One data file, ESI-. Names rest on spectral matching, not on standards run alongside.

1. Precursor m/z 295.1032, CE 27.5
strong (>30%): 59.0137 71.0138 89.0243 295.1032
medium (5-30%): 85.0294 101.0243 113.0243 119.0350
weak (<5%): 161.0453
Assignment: Likely formula C11H20O9 ([M-H]-, ion C11H19O9-).
Peaks: 59.0137 = C2H3O2-; 71.0138 = C3H3O2-; 85.0294 = C4H5O2-; 89.0243 = C3H5O3-; 101.0243 = C4H5O3- (C7H14O6 lost); 113.0243 = C5H5O3- (C6H14O6 lost); 119.0350 = C4H7O4- (C7H12O5 lost); 161.0453 = C6H9O5- (C5H10O4 lost); 295.1032 = C11H19O9- (precursor)

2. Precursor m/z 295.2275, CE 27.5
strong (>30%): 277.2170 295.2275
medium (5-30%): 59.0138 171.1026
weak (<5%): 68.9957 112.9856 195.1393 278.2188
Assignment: The ion is C18H31O3-. Class: Fatty Acyls.
Peaks: 59.0138 = C2H3O2-; 171.1026 = C9H15O3- (C9H16 lost); 195.1393 = C12H19O2- (C6H12O lost); 277.2170 = C18H29O2- (H2O lost); 295.2275 = C18H31O3- (precursor)

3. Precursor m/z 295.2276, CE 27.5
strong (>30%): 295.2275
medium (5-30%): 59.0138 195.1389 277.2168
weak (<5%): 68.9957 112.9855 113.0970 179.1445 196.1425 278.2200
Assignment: The ion is C18H31O3-. Class: Fatty Acyls.
Peaks: 59.0138 = C2H3O2-; 113.0970 = C7H13O- (C11H18O2 lost); 179.1445 = C12H19O- (C6H12O2 lost); 195.1389 = C12H19O2- (C6H12O lost); 277.2168 = C18H29O2- (H2O lost); 295.2275 = C18H31O3- (precursor)

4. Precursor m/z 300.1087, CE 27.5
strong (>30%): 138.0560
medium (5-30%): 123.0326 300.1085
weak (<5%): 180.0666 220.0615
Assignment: Likely formula C13H19NO7 ([M-H]-, ion C13H18NO7-).
Peaks: 138.0560 = C7H8NO2- (C6H10O5 lost); 180.0666 = C9H10NO3- (C4H8O4 lost); 220.0615 = C11H10NO4- (C2H8O3 lost); 300.1085 = C13H18NO7- (precursor)
Structure candidates for C13H19NO7 [M-H]-, most likely first: CCC1=C(C)C(=O)N(C2OC(CO)C(O)C(O)C2O)C1=O (0.33); not listed (0.67)

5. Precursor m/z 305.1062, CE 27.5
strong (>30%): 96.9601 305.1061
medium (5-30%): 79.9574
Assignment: Likely formula C13H22O6S ([M-H]-, ion C13H21O6S-).
Peaks: 96.9601 = HO4S-; 305.1061 = C13H21O6S- (precursor)

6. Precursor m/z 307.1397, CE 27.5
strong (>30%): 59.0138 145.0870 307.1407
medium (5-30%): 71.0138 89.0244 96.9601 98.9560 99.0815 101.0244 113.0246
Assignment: Likely formula C13H24O8 ([M-H]-, ion C13H23O8-). Class: Fatty Acyls.
Peaks: 59.0138 = C2H3O2-; 71.0138 = C3H3O2-; 89.0244 = C3H5O3-; 99.0815 = C6H11O-; 101.0244 = C4H5O3-; 113.0246 = C5H5O3- (C8H18O5 lost); 145.0870 = C7H13O3- (C6H10O5 lost); 307.1407 = C13H23O8- (precursor)

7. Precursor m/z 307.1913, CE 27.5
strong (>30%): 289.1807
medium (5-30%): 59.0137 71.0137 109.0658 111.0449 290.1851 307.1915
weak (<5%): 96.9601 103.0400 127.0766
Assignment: The ion is C18H27O4-.
Peaks: 59.0137 = C2H3O2-; 71.0137 = C3H3O2-; 103.0400 = C4H7O3-; 109.0658 = C7H9O- (C11H18O3 lost); 111.0449 = C6H7O2- (C12H20O2 lost); 127.0766 = C7H11O2- (C11H16O2 lost); 289.1807 = C18H25O3- (H2O lost); 307.1915 = C18H27O4- (precursor)

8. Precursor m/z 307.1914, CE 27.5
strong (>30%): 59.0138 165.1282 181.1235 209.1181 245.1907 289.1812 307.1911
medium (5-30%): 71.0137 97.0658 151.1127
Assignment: The ion is C18H27O4-.
Peaks: 59.0138 = C2H3O2-; 71.0137 = C3H3O2-; 97.0658 = C6H9O-; 151.1127 = C10H15O- (C8H12O3 lost); 165.1282 = C11H17O- (C7H10O3 lost); 181.1235 = C11H17O2- (C7H10O2 lost); 209.1181 = C12H17O3- (C6H10O lost); 245.1907 = C17H25O- (CH2O3 lost); 289.1812 = C18H25O3- (H2O lost); 307.1911 = C18H27O4- (precursor)

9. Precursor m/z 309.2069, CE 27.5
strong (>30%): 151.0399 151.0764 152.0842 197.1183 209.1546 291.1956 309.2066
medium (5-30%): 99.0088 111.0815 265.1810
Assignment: The ion is C18H29O4-.
Peaks: 99.0088 = C4H3O3-; 111.0815 = C7H11O- (C11H18O3 lost); 151.0399 = C8H7O3- (C10H22O lost); 151.0764 = C9H11O2- (C9H18O2 lost); 152.0842 = C9H12O2-•; 197.1183 = C11H17O3- (C7H12O lost); 209.1546 = C13H21O2- (C5H8O2 lost); 265.1810 = C16H25O3- (C2H4O lost); 309.2066 = C18H29O4- (precursor)

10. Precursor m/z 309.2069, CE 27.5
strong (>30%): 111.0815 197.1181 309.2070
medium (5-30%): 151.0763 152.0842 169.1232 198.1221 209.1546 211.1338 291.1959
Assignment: The ion is C18H29O4-.
Peaks: 111.0815 = C7H11O- (C11H18O3 lost); 151.0763 = C9H11O2- (C9H18O2 lost); 169.1232 = C10H17O2- (C8H12O2 lost); 197.1181 = C11H17O3- (C7H12O lost); 209.1546 = C13H21O2- (C5H8O2 lost); 211.1338 = C12H19O3- (C6H10O lost); 309.2070 = C18H29O4- (precursor)

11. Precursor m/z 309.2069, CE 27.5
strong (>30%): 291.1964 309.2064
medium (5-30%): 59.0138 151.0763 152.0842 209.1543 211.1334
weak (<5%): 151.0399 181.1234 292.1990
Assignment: The ion is C18H29O4-.
Peaks: 59.0138 = C2H3O2-; 151.0399 = C8H7O3- (C10H22O lost); 151.0763 = C9H11O2- (C9H18O2 lost); 152.0842 = C9H12O2-•; 181.1234 = C11H17O2- (C7H12O2 lost); 209.1543 = C13H21O2- (C5H8O2 lost); 211.1334 = C12H19O3- (C6H10O lost); 291.1964 = C18H27O3- (H2O lost); 309.2064 = C18H29O4- (precursor)

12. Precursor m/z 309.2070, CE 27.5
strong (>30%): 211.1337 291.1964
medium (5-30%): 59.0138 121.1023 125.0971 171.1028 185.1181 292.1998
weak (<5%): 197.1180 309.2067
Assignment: The ion is C18H29O4-. Class: Fatty Acyls.
Peaks: 59.0138 = C2H3O2-; 121.1023 = C9H13- (C9H16O4 lost); 125.0971 = C8H13O- (C10H16O3 lost); 171.1028 = C9H15O3- (C9H14O lost); 185.1181 = C10H17O3- (C8H12O lost); 197.1180 = C11H17O3- (C7H12O lost); 211.1337 = C12H19O3- (C6H10O lost); 291.1964 = C18H27O3- (H2O lost); 309.2067 = C18H29O4- (precursor)

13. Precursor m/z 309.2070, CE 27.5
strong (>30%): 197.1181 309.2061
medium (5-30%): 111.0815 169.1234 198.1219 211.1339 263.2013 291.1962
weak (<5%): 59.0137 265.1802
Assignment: The ion is C18H29O4-.
Peaks: 59.0137 = C2H3O2-; 111.0815 = C7H11O- (C11H18O3 lost); 169.1234 = C10H17O2- (C8H12O2 lost); 197.1181 = C11H17O3- (C7H12O lost); 211.1339 = C12H19O3- (C6H10O lost); 263.2013 = C17H27O2- (CH2O2 lost); 291.1962 = C18H27O3- (H2O lost); 309.2061 = C18H29O4- (precursor)

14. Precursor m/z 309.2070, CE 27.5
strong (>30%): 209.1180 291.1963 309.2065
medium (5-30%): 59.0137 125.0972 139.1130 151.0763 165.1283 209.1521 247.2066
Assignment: The ion is C18H29O4-. Class: Fatty Acyls.
Peaks: 59.0137 = C2H3O2-; 125.0972 = C8H13O- (C10H16O3 lost); 139.1130 = C9H15O- (C9H14O3 lost); 151.0763 = C9H11O2- (C9H18O2 lost); 165.1283 = C11H17O- (C7H12O3 lost); 209.1180 = C12H17O3- (C6H12O lost); 247.2066 = C17H27O- (CH2O3 lost); 291.1963 = C18H27O3- (H2O lost); 309.2065 = C18H29O4- (precursor)

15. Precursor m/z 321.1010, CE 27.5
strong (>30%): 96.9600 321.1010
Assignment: Likely formula C13H22O7S ([M-H]-, ion C13H21O7S-).
Peaks: 96.9600 = HO4S-; 321.1010 = C13H21O7S- (precursor)

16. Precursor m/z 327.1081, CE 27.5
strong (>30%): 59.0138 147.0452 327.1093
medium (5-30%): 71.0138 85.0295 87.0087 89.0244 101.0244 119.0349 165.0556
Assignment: Likely formula C15H20O8 ([M-H]-, ion C15H19O8-).
Peaks: 59.0138 = C2H3O2-; 71.0138 = C3H3O2-; 85.0295 = C4H5O2-; 87.0087 = C3H3O3-; 89.0244 = C3H5O3-; 101.0244 = C4H5O3-; 119.0349 = C4H7O4-; 147.0452 = C9H7O2- (C6H12O6 lost); 165.0556 = C9H9O3- (C6H10O5 lost); 327.1093 = C15H19O8- (precursor)
Structure candidates for C15H20O8 [M-H]-, most likely first: O=C(O)C(Cc1ccccc1)OC1OC(CO)C(O)C(O)C1O (in silico) (0.22); not listed (0.78)

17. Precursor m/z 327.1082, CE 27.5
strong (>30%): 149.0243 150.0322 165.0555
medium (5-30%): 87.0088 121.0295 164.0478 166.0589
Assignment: Likely formula C15H20O8 ([M-H]-, ion C15H19O8-).
Peaks: 87.0088 = C3H3O3-; 121.0295 = C7H5O2-; 149.0243 = C8H5O3- (C7H14O5 lost); 150.0322 = C8H6O3-•; 164.0478 = C9H8O3-•; 165.0555 = C9H9O3- (C6H10O5 lost)

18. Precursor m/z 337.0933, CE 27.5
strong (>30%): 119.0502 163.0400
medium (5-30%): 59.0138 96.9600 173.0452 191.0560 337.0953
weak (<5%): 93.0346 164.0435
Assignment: [M-H]- of 1,3,4-trihydroxy-5-[(E)-3-(4-hydroxyphenyl)prop-2-enoyl]oxycyclohexane-1-carboxylic acid (C16H18O8); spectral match. O=C(C=Cc1ccc(O)cc1)OC1CC(O)(C(=O)O)CC(O)C1O. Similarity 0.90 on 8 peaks.
Peaks: 93.0346 = C6H5O- (piece *c1ccc(O)cc1); 119.0502 = C8H7O- (piece *C=Cc1ccc(O)cc1); 163.0400 = C9H7O3- coumarate; 173.0452 = C7H9O5- (piece *C1CC(O)(C(=O)O)CC(O)C1O); 191.0560 = C7H11O6- quinate; 337.0953 = C16H17O8- (precursor)

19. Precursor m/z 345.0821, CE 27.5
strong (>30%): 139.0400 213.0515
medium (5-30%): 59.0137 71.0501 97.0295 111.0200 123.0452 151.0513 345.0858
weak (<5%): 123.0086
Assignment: Likely formula C14H18O10 ([M-H]-, ion C14H17O10-). Class: Organooxygen compounds.
Peaks: 59.0137 = C2H3O2-; 71.0501 = C4H7O-; 97.0295 = C5H5O2-; 123.0452 = C7H7O2-; 139.0400 = C7H7O3-; 345.0858 = C14H17O10- (precursor)

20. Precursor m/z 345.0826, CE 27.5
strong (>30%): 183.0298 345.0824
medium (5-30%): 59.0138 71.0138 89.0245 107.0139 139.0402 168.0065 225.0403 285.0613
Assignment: Likely formula C14H18O10 ([M-H]-, ion C14H17O10-). Class: Tannins.
Peaks: 59.0138 = C2H3O2-; 71.0138 = C3H3O2-; 89.0245 = C3H5O3-; 139.0402 = C7H7O3-; 168.0065 = C7H4O5-•; 183.0298 = C8H7O5- (C6H10O5 lost); 225.0403 = C10H9O6- (C4H8O4 lost); 285.0613 = C12H13O8- (C2H4O2 lost); 345.0824 = C14H17O10- (precursor)

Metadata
Study organism: Camellia sinensis
Acquired on: Q Exactive
Dataset: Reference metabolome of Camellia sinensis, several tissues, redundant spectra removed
